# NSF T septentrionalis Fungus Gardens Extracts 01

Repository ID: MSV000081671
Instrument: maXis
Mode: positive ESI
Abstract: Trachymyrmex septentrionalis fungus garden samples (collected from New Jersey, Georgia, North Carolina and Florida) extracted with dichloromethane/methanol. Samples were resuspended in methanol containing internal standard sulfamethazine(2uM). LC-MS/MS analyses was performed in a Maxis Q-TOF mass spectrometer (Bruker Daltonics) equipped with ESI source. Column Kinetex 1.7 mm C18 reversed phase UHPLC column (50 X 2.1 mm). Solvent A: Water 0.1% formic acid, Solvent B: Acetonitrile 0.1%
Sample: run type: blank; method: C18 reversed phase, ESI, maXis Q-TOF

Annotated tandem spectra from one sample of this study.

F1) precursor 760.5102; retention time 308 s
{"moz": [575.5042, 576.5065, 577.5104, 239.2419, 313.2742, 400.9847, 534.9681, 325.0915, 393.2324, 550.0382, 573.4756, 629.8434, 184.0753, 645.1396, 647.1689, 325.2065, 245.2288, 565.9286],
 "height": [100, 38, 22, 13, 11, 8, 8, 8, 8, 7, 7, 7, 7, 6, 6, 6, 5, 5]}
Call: Level 3: PS 34:2 | C40H74NO10P | [M+H]+. Only the total of carbons and double bonds is known.
Assigned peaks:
  313.2742 = C19H37O3+
  575.5042 = C37H67O4+

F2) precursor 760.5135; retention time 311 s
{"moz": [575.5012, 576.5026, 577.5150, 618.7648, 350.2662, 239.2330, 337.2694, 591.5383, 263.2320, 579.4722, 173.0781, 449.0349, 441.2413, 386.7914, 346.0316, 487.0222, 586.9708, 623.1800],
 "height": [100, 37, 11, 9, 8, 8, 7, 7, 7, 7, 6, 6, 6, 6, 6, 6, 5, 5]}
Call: PS 34:2, C40H74NO10P, [M+H]+; phosphatidylserine by its class-specific fragments.
Assigned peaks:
  441.2413 = C23H38O6P+
  575.5012 = C37H67O4+
  579.4722 = C32H68O6P+

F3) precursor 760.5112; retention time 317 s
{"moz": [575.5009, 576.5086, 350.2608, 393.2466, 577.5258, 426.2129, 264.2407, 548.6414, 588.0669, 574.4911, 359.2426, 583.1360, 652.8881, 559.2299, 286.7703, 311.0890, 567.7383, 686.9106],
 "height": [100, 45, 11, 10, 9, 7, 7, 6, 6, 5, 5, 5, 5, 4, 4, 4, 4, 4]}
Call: Level 3: PS 34:2 | C40H74NO10P | [M+H]+.
Assigned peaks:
  311.0890 = C11H20O8P+
  359.2426 = C19H35O6+
  575.5009 = C37H67O4+
  576.5086 = C33H71NO4P+

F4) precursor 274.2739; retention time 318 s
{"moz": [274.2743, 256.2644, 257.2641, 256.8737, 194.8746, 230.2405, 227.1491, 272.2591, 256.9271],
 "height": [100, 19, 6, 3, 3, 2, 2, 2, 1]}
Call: Composition C16H36NO2+; not identified further.
Assigned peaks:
  256.2644 = C16H34NO+ (loss of H2O)
  274.2743 = precursor

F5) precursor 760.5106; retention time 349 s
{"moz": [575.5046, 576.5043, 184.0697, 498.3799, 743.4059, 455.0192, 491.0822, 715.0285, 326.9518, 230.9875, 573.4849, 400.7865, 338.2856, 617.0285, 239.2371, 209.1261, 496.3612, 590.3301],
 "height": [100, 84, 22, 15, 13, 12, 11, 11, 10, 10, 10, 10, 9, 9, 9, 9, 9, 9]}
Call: Fragments are those of a phosphatidylserine. Mass fits PS 34:2, C40H74NO10P, as [M+H]+. Only the total of carbons and double bonds is known.
Assigned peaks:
  239.2371 = C16H31O+
  496.3612 = C28H50NO6+
  498.3799 = C28H52NO6+
  573.4849 = C37H65O4+
  575.5046 = C37H67O4+

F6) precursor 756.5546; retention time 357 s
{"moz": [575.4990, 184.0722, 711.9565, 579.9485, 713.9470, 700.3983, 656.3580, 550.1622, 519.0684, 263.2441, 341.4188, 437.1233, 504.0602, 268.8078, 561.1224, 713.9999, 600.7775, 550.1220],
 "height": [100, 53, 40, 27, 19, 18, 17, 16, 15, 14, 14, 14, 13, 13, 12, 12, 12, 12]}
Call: Fragments are those of a phosphatidylcholine. Mass fits PC 34:3, C42H78NO8P, as [M+H]+.
Assigned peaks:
  184.0722 = C5H15NO4P+

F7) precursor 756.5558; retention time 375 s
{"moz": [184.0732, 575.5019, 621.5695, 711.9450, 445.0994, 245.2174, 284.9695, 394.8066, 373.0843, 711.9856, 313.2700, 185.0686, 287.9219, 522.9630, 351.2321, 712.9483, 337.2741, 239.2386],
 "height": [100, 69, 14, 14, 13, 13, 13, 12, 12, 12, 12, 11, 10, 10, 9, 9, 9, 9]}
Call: Lipid: PC 34:3 (C42H78NO8P, [M+H]+).
Assigned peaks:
  184.0732 = C5H15NO4P+
  185.0686 = C8H11NO4+•
  337.2741 = C21H37O3+
  351.2321 = C24H31O2+
  575.5019 = C37H67O4+

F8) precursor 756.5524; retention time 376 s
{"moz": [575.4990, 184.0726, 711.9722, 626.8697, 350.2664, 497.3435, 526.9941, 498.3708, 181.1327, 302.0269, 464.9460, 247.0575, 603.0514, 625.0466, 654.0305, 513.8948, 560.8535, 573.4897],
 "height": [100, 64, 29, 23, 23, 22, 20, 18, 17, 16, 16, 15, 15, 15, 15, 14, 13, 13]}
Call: Fragments are those of a phosphatidylcholine. Mass fits PC 34:3, C42H78NO8P, as [M+H]+. Sum composition; the individual chains are not resolved.
Assigned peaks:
  184.0726 = C5H15NO4P+
  247.0575 = C6H16O8P+
  498.3708 = C28H53NO4P+

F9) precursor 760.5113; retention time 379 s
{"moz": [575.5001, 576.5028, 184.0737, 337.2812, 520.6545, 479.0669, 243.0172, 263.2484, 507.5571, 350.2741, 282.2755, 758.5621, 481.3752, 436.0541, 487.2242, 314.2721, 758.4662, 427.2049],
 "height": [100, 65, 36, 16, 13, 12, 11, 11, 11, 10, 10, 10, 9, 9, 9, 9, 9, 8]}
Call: Level 3: PS 34:2 | C40H74NO10P | [M+H]+. Sum composition; the individual chains are not resolved.
Assigned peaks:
  575.5001 = C37H67O4+

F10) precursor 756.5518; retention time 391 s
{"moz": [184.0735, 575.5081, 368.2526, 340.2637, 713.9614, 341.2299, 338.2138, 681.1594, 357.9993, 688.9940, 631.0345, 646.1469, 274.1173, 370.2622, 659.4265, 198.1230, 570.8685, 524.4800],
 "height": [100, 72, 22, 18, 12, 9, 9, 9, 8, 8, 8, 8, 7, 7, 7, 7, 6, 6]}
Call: Lipid: PC 34:3 (C42H78NO8P, [M+H]+). Only the total of carbons and double bonds is known.
Assigned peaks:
  184.0735 = C5H15NO4P+
  340.2637 = C23H34NO+
  575.5081 = C40H65NO+•

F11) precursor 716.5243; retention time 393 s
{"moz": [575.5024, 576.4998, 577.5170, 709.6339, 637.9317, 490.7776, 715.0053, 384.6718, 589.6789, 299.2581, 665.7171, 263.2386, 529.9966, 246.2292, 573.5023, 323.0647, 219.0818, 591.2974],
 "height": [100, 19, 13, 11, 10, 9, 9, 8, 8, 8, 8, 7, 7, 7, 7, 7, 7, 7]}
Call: PE 34:2, C39H74NO8P, [M+H]+; phosphatidylethanolamine by its class-specific fragments. Sum composition; the individual chains are not resolved.
Assigned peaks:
  299.2581 = C18H35O3+
  575.5024 = C37H67O4+
  576.4998 = C36H66NO4+
  577.5170 = C37H69O4+

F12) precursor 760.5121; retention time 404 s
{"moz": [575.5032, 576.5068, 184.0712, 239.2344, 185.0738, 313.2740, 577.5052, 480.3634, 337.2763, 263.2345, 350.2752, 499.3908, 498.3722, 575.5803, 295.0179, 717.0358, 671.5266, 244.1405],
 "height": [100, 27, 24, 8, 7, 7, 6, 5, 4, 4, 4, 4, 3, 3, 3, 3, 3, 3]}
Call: PS 34:2, C40H74NO10P, [M+H]+; phosphatidylserine by its class-specific fragments.
Assigned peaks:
  313.2740 = C19H37O3+
  575.5032 = C37H67O4+

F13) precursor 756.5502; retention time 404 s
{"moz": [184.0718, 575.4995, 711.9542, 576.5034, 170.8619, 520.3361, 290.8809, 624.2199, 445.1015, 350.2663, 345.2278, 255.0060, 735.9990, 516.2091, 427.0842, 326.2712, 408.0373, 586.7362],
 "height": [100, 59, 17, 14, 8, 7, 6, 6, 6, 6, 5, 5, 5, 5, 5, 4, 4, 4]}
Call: Fragments are those of a phosphatidylcholine. Mass fits PC 34:3, C42H78NO8P, as [M+H]+.
Assigned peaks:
  255.0060 = C10H8O6P+

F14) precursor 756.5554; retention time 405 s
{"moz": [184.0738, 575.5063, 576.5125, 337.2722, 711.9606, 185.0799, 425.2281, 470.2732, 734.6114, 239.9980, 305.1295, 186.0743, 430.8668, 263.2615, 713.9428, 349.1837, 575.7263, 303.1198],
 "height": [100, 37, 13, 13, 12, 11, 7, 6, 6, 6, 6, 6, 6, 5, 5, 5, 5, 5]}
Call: Lipid: PC 34:3 (C42H78NO8P, [M+H]+). Only the total of carbons and double bonds is known.
Assigned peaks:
  184.0738 = C5H15NO4P+
  303.1198 = C10H24O8P+
  305.1295 = C17H22O3P+
  337.2722 = C21H37O3+
  425.2281 = C19H38O8P+
  575.5063 = C40H65NO+•

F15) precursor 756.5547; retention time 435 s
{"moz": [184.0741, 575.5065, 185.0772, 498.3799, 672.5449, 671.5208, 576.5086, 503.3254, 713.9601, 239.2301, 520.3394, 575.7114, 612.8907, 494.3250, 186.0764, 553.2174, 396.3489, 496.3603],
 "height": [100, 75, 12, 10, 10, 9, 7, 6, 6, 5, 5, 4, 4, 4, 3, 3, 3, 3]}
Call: Lipid: PC 34:3 (C42H78NO8P, [M+H]+). Only the total of carbons and double bonds is known.
Assigned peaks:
  184.0741 = C5H15NO4P+
  520.3394 = C26H51NO7P+
  575.5065 = C40H65NO+•

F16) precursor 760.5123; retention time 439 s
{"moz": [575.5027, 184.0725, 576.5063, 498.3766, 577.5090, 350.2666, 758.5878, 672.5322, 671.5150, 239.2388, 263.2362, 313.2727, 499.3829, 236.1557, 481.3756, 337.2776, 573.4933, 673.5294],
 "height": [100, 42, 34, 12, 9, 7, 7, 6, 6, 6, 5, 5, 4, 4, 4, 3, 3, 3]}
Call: PS 34:2, C40H74NO10P, [M+H]+; phosphatidylserine by its class-specific fragments. Only the total of carbons and double bonds is known.
Assigned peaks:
  263.2362 = C18H31O+
  313.2727 = C19H37O3+
  498.3766 = C28H52NO6+
  575.5027 = C37H67O4+
  672.5322 = C38H75NO6P+ (loss of C2O4)

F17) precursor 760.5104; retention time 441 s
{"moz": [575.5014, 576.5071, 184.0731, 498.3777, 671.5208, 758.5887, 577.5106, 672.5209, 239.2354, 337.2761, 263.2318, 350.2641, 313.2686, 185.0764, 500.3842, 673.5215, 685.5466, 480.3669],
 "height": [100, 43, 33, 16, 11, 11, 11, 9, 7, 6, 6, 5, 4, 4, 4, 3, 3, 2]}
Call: Lipid: PS 34:2 (C40H74NO10P, [M+H]+). Only the total of carbons and double bonds is known.
Assigned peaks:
  498.3777 = C28H52NO6+
  575.5014 = C37H67O4+

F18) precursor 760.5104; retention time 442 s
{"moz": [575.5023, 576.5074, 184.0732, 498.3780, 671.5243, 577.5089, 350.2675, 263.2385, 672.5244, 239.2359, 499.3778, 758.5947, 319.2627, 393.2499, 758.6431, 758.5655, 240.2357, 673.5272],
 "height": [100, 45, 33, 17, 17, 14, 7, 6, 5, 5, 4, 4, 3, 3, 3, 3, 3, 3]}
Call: PS 34:2, C40H74NO10P, [M+H]+; phosphatidylserine by its class-specific fragments.
Assigned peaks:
  239.2359 = C16H31O+
  350.2675 = C21H36NO3+
  498.3780 = C28H52NO6+
  575.5023 = C37H67O4+

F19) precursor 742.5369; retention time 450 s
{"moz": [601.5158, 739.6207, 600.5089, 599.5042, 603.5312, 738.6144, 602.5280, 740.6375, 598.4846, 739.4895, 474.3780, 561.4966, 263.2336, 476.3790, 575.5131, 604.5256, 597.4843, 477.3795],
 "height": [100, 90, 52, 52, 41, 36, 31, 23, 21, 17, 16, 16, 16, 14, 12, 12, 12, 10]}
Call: Composition C41H77NO8P+; not identified further.
Assigned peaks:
  575.5131 = C34H72O4P+
  598.4846 = C38H64NO4+
  599.5042 = C39H67O4+
  600.5089 = C35H71NO4P+
  601.5158 = C39H69O4+
  602.5280 = C35H73NO4P+
  603.5312 = C39H71O4+

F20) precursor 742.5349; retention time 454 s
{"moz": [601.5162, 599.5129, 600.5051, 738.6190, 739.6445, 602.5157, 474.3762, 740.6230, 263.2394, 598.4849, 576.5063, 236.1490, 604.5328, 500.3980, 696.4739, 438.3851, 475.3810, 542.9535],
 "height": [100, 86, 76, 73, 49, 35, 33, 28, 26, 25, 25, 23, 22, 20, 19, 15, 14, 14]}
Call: Lipid: PE 36:3 (C41H76NO8P, [M+H]+).
Assigned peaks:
  236.1490 = C10H22NO5+
  598.4849 = C38H64NO4+
  599.5129 = C36H72O4P+
  601.5162 = C39H69O4+
  602.5157 = C38H68NO4+
  696.4739 = C39H69O8P+•

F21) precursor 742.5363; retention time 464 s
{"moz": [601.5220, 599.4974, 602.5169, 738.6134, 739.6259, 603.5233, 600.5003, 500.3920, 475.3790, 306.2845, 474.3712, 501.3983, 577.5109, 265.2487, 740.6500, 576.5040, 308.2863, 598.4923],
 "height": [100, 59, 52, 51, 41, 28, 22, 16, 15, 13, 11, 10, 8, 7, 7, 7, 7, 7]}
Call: Level 3: PE 36:3 | C41H76NO8P | [M+H]+.
Assigned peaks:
  474.3712 = C26H53NO4P+
  475.3790 = C30H51O4+

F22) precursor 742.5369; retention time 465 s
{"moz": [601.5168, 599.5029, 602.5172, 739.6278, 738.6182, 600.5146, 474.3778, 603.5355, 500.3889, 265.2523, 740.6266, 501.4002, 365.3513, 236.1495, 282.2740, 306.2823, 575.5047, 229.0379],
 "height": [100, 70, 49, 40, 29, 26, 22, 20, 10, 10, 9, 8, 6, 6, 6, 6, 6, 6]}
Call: Fragments are those of a phosphatidylethanolamine. Mass fits PE 36:3, C41H76NO8P, as [M+H]+. Only the total of carbons and double bonds is known.
Assigned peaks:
  236.1495 = C10H22NO5+
  265.2523 = C18H33O+
  575.5047 = C37H67O4+
  599.5029 = C39H67O4+
  601.5168 = C39H69O4+
  603.5355 = C39H71O4+

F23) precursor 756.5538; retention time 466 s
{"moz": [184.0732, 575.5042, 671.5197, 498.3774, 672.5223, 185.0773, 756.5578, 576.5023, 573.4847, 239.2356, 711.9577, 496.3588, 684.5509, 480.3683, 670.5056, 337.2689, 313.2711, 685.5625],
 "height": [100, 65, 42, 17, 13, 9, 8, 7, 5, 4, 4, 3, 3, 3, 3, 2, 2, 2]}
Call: Fragments are those of a phosphatidylcholine. Mass fits PC 34:3, C42H78NO8P, as [M+H]+. Sum composition; the individual chains are not resolved.
Assigned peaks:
  184.0732 = C5H15NO4P+
  239.2356 = C16H31O+
  573.4847 = C37H65O4+
  575.5042 = C37H67O4+
  756.5578 = precursor

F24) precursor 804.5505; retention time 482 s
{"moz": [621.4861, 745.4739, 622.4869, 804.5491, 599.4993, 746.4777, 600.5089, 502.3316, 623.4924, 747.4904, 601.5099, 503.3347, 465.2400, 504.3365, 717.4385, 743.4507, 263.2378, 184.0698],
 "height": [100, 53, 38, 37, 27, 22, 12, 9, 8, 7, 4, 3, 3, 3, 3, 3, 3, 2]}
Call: Composition C44H80NNaO8P+; not identified further.
Assigned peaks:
  599.4993 = C37H68NaO4+
  745.4739 = C41H71NaO8P+ (loss of C3H9N)
  747.4904 = C41H73NaO8P+ (loss of C3H7N)
  804.5491 = precursor

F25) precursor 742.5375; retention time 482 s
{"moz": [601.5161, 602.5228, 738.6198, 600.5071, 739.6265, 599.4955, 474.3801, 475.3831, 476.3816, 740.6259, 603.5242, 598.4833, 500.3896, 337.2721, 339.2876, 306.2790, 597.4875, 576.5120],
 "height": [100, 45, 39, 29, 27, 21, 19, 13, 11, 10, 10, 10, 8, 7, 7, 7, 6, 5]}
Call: Level 3: PE 36:3 | C41H76NO8P | [M+H]+.
Assigned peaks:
  306.2790 = C20H36NO+
  337.2721 = C21H37O3+
  339.2876 = C21H39O3+
  598.4833 = C38H64NO4+
  601.5161 = C39H69O4+

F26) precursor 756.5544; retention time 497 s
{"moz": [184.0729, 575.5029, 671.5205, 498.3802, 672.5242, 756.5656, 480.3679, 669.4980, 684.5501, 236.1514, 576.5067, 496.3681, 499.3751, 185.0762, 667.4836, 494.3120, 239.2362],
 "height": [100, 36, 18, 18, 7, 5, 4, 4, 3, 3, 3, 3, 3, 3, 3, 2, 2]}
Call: [M+H]+ of PC 34:3, C42H78NO8P (rule-based lipid annotation).
Assigned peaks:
  184.0729 = C5H15NO4P+
  480.3679 = C28H50NO5+
  575.5029 = C37H67O4+

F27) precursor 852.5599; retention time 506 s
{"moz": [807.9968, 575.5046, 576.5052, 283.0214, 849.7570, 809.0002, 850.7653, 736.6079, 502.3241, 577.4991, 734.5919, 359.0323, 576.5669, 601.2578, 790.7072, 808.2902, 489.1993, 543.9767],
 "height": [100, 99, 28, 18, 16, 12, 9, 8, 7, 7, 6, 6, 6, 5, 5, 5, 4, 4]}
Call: PI 34:2, C43H79O13P, [M+NH4]+; phosphatidylinositol by its class-specific fragments.
Assigned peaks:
  283.0214 = C8H12O9P+
  575.5046 = C37H67O4+
  577.4991 = C40H65O2+

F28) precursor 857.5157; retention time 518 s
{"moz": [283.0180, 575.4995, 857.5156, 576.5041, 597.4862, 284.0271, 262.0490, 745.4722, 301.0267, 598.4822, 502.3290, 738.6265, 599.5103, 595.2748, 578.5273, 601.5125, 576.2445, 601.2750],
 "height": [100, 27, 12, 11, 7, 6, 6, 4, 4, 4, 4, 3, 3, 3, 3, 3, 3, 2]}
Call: C43H79NaO13P+; most likely C43H79O13P as [M+Na]+. No structure assigned. Class: Glycerophospholipids.
Assigned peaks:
  283.0180 = C6H13NaO9P+
  575.4995 = C35H68NaO4+
  857.5156 = precursor

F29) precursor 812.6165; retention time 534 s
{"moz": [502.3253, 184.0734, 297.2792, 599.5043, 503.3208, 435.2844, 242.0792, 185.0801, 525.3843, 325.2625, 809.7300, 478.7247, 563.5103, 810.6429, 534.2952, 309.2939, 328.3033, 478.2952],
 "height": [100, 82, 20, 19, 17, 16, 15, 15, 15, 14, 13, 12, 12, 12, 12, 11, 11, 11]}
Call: phosphatidylcholine; PC 38:3; C46H86NO8P; [M+H]+.
Assigned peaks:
  184.0734 = C5H15NO4P+
  185.0801 = C9H13O4+
  242.0792 = C7H17NO6P+
  297.2792 = C19H37O2+
  599.5043 = C39H67O4+
